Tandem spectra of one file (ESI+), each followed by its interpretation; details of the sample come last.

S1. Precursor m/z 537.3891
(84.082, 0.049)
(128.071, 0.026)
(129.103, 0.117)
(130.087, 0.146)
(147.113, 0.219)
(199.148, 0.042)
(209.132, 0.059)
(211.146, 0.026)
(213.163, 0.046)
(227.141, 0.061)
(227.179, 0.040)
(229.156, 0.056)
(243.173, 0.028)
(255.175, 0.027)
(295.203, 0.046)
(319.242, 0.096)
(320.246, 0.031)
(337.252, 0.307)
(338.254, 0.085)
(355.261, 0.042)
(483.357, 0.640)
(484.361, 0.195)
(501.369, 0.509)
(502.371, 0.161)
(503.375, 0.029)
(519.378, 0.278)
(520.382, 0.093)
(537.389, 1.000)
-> [M+H]+, C30H52N2O6, C1CC(C(C)CCC(=O)NC(CCCCN)C(=O)O)C2(C)C(O)CC3C(C(O)CC4CC(O)CCC43C)C12, Lys-CA [level 2]. Retention 258 s.

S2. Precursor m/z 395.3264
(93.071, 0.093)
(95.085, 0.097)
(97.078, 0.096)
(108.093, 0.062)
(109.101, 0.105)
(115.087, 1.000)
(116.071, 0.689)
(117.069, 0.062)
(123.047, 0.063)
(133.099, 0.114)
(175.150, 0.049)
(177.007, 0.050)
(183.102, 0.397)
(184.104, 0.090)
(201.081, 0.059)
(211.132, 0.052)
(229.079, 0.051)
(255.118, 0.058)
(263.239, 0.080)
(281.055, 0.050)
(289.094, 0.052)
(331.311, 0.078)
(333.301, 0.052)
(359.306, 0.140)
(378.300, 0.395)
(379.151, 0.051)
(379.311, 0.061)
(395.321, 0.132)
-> C23H43N2O3+; most likely C23H42N2O3 as [M+H]+. No structure assigned. Likely class: Carboxylic acids and derivatives. Retention 354 s.

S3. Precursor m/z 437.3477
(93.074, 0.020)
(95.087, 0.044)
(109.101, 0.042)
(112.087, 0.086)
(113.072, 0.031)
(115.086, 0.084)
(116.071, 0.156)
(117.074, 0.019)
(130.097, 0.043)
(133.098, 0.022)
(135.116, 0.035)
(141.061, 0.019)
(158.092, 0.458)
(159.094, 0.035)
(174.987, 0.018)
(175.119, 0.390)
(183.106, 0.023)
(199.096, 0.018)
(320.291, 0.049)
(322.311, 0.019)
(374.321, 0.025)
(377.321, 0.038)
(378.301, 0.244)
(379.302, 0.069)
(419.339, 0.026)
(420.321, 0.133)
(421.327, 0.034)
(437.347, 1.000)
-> C24H45N4O3+; most likely C24H44N4O3 as [M+H]+. No structure assigned. Likely class: Carboxylic acids and derivatives. Retention 362 s.

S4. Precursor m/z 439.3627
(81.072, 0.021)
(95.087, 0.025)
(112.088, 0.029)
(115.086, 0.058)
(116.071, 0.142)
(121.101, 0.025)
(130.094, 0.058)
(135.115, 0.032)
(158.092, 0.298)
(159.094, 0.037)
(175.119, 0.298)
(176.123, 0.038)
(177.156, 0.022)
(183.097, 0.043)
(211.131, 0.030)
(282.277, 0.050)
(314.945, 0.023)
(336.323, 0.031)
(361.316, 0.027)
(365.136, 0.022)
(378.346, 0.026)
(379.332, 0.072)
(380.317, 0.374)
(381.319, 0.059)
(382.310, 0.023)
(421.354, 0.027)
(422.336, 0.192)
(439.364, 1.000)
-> C24H46N4O3, [M+H]+: FA 18:1 amide of arginine or an isomer (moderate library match). Class: N-acyl amide. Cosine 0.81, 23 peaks. Retention 381 s.

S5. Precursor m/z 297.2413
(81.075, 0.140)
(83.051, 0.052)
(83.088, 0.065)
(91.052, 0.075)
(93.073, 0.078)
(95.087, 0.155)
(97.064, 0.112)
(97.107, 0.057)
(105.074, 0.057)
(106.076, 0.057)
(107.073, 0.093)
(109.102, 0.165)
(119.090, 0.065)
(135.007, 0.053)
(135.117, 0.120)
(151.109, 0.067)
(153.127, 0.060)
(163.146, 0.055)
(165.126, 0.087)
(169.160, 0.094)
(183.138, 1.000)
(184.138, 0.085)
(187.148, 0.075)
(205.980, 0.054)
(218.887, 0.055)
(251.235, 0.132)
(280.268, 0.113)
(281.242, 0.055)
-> The ion is C18H33O3+. Retention 418 s.

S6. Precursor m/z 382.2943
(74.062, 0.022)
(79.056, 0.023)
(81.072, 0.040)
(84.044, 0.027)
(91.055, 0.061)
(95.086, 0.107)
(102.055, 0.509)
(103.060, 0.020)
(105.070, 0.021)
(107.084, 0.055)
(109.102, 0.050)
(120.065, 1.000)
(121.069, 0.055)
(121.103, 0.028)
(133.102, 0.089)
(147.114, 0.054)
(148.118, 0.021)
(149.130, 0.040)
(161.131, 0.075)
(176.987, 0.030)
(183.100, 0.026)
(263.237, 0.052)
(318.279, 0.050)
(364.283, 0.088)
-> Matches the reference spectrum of FA 18:2 amide of threonine: C22H39NO4, ion [M+H]+. Class: N-acyl amide. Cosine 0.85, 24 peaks. Retention 421 s.

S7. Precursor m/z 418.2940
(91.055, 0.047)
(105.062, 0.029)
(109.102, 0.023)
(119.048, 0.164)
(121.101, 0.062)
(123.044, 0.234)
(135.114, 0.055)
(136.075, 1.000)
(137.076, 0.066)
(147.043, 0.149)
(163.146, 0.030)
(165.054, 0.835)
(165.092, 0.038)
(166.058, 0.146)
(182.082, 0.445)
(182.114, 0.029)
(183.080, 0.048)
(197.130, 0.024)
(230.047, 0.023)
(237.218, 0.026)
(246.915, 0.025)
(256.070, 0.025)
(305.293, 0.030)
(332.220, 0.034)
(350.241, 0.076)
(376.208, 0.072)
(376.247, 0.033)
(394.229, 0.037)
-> C25H40NO4+; most likely C25H39NO4 as [M+H]+. No structure assigned. Likely class: Carboxylic acids and derivatives. Retention 422 s.

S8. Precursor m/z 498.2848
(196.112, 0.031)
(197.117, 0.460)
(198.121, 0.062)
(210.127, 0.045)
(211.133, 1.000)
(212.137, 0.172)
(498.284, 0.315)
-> The ion is C24H45NNaO6S+. Another ion of the same compound would help confirm this. Retention 422 s.

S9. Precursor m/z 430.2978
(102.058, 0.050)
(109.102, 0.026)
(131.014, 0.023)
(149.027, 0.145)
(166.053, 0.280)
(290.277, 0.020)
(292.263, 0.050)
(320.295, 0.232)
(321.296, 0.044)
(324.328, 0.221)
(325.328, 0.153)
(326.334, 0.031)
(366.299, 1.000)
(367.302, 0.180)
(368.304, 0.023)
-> C23H44NO4S+; most likely C23H43NO4S as [M+H]+. No structure assigned. Likely class: Carboxylic acids and derivatives. Retention 426 s.

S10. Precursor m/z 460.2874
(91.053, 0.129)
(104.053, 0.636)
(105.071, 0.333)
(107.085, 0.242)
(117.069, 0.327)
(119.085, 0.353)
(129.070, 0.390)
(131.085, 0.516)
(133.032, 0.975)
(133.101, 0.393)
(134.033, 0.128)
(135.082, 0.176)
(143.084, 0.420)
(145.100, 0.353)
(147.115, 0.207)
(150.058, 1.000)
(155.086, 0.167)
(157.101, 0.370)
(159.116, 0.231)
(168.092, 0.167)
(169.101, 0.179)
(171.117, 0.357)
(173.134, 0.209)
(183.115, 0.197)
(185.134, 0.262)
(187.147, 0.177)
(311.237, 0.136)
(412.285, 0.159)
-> [M+H]+ of FA 22:6 amide of methionine, C27H41NO3S; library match, given at the level the spectrum supports. Belongs to N-acyl amide. Retention 455 s.

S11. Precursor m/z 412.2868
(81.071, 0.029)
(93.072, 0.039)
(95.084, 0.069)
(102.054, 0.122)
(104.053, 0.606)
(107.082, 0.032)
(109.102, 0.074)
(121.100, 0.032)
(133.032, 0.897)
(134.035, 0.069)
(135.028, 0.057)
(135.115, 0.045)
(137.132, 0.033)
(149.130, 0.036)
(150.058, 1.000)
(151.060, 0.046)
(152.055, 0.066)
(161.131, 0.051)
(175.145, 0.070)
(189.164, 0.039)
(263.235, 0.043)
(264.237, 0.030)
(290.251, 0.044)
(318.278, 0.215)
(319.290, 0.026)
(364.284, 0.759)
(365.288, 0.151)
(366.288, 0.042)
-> The ion is C23H42NO3S+. Likely class: Carboxylic acids and derivatives. Retention 457 s.

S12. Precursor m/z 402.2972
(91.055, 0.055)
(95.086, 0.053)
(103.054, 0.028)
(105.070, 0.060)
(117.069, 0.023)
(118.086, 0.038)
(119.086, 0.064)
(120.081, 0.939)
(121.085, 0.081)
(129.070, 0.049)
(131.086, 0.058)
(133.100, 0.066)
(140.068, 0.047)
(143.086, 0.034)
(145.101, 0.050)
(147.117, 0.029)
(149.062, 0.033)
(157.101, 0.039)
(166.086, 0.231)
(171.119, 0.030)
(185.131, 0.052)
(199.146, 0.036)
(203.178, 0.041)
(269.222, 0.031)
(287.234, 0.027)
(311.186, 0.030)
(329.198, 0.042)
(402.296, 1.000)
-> The ion is C23H41NNaO3+. Another ion of the same compound would help confirm this. Retention 463 s.

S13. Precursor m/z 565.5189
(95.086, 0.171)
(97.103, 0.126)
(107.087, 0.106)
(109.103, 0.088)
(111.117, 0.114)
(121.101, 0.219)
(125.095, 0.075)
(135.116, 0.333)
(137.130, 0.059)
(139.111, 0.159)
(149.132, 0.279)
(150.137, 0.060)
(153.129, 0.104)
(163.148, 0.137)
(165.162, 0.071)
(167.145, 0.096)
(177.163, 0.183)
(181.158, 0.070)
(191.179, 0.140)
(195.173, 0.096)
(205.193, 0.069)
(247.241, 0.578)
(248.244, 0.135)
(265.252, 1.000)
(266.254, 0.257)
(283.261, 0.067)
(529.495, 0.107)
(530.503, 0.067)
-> The ion is C36H69O4+. Likely class: Fatty Acyls. Retention 502 s.

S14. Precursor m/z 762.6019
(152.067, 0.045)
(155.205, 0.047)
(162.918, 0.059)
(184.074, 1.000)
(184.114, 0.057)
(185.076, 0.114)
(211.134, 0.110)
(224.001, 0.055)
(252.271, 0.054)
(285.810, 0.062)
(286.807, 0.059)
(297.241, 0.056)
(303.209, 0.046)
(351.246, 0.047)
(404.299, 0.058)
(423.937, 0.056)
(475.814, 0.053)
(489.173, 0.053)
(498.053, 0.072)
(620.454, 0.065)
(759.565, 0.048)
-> Fragments are those of a phosphatidylcholine. Mass fits PC 34:0, C42H84NO8P, as [M+H]+. Retention 549 s.

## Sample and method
Organism: Mus musculus
Instrument: impact
Sample: health: healthy; extract: methanol-water (1:1); material: caecum tissue; method: C18 RP-UHPLC, Bruker Maxis Impact, positive ESI
Data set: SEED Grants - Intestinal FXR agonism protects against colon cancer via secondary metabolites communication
Tags: SEED Grants, Mouse, GNPS, Metabolomics
